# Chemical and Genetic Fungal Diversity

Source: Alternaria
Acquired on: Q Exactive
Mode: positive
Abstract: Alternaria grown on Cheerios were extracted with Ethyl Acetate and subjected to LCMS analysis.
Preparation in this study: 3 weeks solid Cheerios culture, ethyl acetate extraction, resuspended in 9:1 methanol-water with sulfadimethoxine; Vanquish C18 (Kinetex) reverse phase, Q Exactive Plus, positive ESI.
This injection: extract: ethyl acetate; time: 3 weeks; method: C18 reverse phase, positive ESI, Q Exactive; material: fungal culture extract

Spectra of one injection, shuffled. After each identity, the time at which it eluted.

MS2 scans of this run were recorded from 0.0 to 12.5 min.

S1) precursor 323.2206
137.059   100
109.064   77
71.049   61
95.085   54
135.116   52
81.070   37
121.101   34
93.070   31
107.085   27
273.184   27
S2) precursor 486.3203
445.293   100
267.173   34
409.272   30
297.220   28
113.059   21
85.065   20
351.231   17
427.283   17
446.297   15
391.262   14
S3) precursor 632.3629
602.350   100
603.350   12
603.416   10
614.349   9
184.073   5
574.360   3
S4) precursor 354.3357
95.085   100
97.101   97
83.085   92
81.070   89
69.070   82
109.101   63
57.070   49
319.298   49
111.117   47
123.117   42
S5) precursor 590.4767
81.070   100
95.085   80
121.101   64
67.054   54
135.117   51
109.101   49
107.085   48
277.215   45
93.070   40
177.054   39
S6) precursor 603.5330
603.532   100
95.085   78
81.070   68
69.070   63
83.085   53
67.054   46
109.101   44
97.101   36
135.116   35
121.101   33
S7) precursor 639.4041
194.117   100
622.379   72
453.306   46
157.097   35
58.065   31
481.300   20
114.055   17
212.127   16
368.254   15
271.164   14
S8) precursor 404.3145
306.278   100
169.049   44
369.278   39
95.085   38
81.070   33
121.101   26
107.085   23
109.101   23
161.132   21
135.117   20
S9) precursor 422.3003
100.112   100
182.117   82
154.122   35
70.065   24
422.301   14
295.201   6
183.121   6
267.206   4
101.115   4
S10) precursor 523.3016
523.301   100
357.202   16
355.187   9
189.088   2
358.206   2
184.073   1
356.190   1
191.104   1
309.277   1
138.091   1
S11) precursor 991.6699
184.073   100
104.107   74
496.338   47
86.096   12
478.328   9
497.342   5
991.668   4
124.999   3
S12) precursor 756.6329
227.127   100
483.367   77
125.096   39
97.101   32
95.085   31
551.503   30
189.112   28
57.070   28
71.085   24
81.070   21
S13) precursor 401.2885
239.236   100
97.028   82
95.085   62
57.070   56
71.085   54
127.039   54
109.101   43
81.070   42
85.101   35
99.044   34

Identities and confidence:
S1 (323.2206): Level 3: related to the [M+H]+ ion of 5-(1,2,4a,5-tetramethyl-7-oxo-3,4,8,8a-tetrahydro-2H-naphthalen-1-yl)-3-methylpentanoic acid, CC1=CC(=O)CC2C1(C)CCC(C)C2(C)CCC(C)CC(=O)O, with +O -CH2 (+1.9793 Da). So [M+H]+ of C19H30O4. The link is tentative. Retention time: 4.7 min.
Peak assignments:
137.059 C8H9O2+
135.116 C10H15+
121.101 C9H13+
109.064 C7H9O+
107.085 C8H11+
95.085 C7H11+
93.070 C7H9+
81.070 C6H9+
71.049 C4H7O+
S2 (486.3203): Composition C29H44NO5+; not identified further. This ion alone may not settle the call. Retention time: 5.2 min.
Peak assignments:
445.293 C27H41O5+ (loss of C2H3N)
427.283 C27H39O4+ (loss of C2H5NO)
409.272 C27H37O3+ (loss of C2H7NO2)
391.262 C27H35O2+ (loss of C2H9NO3)
351.231 C24H31O2+
297.220 C21H29O+
267.173 C19H23O+
113.059 C6H9O2+
85.065 C5H9O+
S3 (632.3629): Ion C30H51N5NaO8+, likely [M+Na]+ of C30H51N5O8; structure open. Likely class: Peptidomimetics. Retention time: 5.2 min.
Peak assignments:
614.349 C30H49N5NaO7+ (loss of H2O)
602.350 C29H49N5NaO7+ (loss of CH2O)
184.073 C10H11NNaO+
S4 (354.3357): Composition C22H44NO2+; not identified further. Retention time: 8.1 min.
Peak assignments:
319.298 C22H39O+ (loss of H2O + NH3)
123.117 C9H15+
111.117 C8H15+
109.101 C8H13+
97.101 C7H13+
95.085 C7H11+
83.085 C6H11+
81.070 C6H9+
69.070 C5H9+
57.070 C4H9+
S5 (590.4767): Ion formula probably C36H64NO5+. Retention time: 10.1 min.
Peak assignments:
277.215 C18H29O2+
177.054 C10H9O3+
135.117 C10H15+
121.101 C9H13+
109.101 C8H13+
107.085 C8H11+
95.085 C7H11+
93.070 C7H9+
81.070 C6H9+
67.054 C5H7+
S6 (603.5330): Composition C39H71O4+; not identified further. Likely class: Glycerolipids. Retention time: 10.5 min.
Peak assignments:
603.532 C39H71O4+ (precursor)
135.116 C10H15+
121.101 C9H13+
109.101 C8H13+
97.101 C7H13+
95.085 C7H11+
83.085 C6H11+
81.070 C6H9+
69.070 C5H9+
67.054 C5H7+
S7 (639.4041): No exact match. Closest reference: Destruxin B, CCC(C)C1NC(=O)C2CCCN2C(=O)C(CC(C)C)OC(=O)CCNC(=O)C(C)N(C)C(=O)C(C(C)C)N(C)C1=O ([M+NH4]+ 611.4127), shifted by +27.9949 (+CO). Formula C31H51N5O8, [M+NH4]+. Treat the relationship as a lead only. Retention time: 5.3 min.
Peak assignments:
622.379 C31H52N5O8+ (loss of NH3)
481.300 C24H41N4O6+
453.306 C23H41N4O5+
368.254 C19H34N3O4+
271.164 C13H23N2O4+
212.127 C11H18NO3+
194.117 C11H16NO2+
157.097 C7H13N2O2+
114.055 C5H8NO2+
58.065 C3H8N+
S8 (404.3145): Composition C25H42NO3+; not identified further. Retention time: 7.3 min.
Peak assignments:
369.278 C25H37O2+ (loss of H2O + NH3)
306.278 C20H36NO+ (loss of C5H6O2)
161.132 C12H17+
135.117 C10H15+
121.101 C9H13+
109.101 C8H13+
107.085 C8H11+
95.085 C7H11+
81.070 C6H9+
S9 (422.3003): Ion formula probably C23H40N3O4+. Retention time: 4.9 min.
Peak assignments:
422.301 C23H40N3O4+ (precursor)
295.201 C16H27N2O3+
182.117 C10H16NO2+
154.122 C9H16NO+
100.112 C6H14N+
70.065 C4H8N+
S10 (523.3016): Ion C30H44NaO6+, likely [M+Na]+ of C30H44O6; structure open. Retention time: 8.8 min.
Peak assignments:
523.301 C30H44NaO6+ (precursor)
357.202 C20H30NaO4+
355.187 C20H28NaO4+
189.088 C10H14NaO2+
S11 (991.6699): Composition C48H101N2O14P2+; not identified further. Retention time: 6.5 min.
Peak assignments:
991.668 C48H101N2O14P2+ (precursor)
496.338 C24H51NO7P+
478.328 C24H49NO6P+
184.073 C5H15NO4P+
104.107 C5H14NO+
86.096 C5H12N+
S12 (756.6329): Ion C44H86NO8+, likely [M+NH4]+ of C44H82O8; structure open. Retention time: 10.7 min.
Candidates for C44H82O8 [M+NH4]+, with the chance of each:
CCCCCCCCCCCCCCCC(=O)OCC(COC(=O)CCCCCCCCCCCCCCC)OC(=O)CC(C)CCC(C)C(=O)O (0.05)
not listed (0.95)
Peak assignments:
551.503 C35H67O4+
483.367 C28H51O6+
227.127 C12H19O4+
189.112 C9H17O4+
125.096 C8H13O+
97.101 C7H13+
95.085 C7H11+
81.070 C6H9+
71.085 C5H11+
57.070 C4H9+
S13 (401.2885): Composition C22H41O6+; not identified further. Retention time: 6.6 min.
Peak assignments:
239.236 C16H31O+
127.039 C6H7O3+
109.101 C8H13+
99.044 C5H7O2+
97.028 C5H5O2+
95.085 C7H11+
85.101 C6H13+
81.070 C6H9+
71.085 C5H11+
57.070 C4H9+
